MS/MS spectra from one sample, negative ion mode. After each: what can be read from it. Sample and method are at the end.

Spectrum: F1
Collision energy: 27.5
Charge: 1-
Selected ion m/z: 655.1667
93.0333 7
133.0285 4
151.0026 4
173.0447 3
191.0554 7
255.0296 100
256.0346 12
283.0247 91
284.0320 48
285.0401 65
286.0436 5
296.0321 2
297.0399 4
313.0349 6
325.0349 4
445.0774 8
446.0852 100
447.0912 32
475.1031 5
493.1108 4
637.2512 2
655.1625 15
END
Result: C32H31O15-; most likely C32H32O15 as [M-H]-. No structure assigned. Estimated probability 0.99.
Peaks: 285.0401: C15H9O6-; 445.0774: C21H17O11-; 446.0852: C21H18O11-•; 475.1031: C26H19O9-; 655.1625: precursor

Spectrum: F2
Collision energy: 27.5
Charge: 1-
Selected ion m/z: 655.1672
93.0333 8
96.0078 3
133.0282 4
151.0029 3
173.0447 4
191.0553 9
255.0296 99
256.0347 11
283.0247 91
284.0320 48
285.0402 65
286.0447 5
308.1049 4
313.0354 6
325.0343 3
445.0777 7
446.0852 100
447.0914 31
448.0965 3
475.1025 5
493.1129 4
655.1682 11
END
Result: C32H31O15-; most likely C32H32O15 as [M-H]-. No structure assigned. Estimated probability 0.99.
Peaks: 285.0402: C15H9O6-; 313.0354: C16H9O7-; 445.0777: C21H17O11-; 446.0852: C21H18O11-•; 655.1682: precursor

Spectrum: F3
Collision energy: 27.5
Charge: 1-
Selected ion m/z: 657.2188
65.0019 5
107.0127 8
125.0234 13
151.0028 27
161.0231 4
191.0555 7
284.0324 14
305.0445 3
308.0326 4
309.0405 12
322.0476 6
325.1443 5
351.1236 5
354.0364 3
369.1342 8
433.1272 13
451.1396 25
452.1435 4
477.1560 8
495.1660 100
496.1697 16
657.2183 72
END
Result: C33H37O14-; most likely C33H38O14 as [M-H]-. No structure assigned. Estimated probability 0.99.
Peaks: 284.0324: C15H8O6-•; 309.0405: C17H9O6-; 325.1443: C20H21O4-; 351.1236: C21H19O5-; 369.1342: C21H21O6-; 451.1396: C25H23O8-; 477.1560: C27H25O8-; 495.1660: C27H27O9-; 657.2183: precursor

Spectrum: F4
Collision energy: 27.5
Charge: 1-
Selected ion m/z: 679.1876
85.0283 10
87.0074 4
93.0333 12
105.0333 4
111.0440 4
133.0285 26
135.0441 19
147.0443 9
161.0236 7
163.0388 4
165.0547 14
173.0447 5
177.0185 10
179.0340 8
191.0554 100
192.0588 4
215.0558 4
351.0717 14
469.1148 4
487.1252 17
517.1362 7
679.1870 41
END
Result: Formula C31H27F3N8O7 ([M-H]-), rings plus double bonds: 21. No structure assigned.
Peaks: 93.0333: C4H3N3-•; 191.0554: C6H6F3N4-; 517.1362: C25H16F3N8O2-; 679.1870: precursor

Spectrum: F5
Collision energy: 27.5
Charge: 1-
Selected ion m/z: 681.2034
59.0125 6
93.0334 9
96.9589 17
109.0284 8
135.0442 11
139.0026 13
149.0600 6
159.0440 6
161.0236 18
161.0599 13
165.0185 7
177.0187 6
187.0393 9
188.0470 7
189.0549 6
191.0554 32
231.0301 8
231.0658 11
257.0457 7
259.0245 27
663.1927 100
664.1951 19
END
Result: C31H28F3N8O7- fits the precursor and fragments; [M-H]- of C31H29F3N8O7. Structure not assigned.
Peaks: 139.0026: C4HN3O3-•; 188.0470: C9H6N3O2-; 191.0554: C6H6F3N4-; 663.1927: C31H26F3N8O6- loss of H2O

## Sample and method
Species named by the depositors: Lonicera japonica
MS platform: Q Exactive
Data set: Reference metabolome of Lonicera japonica, several tissues, redundant spectra removed
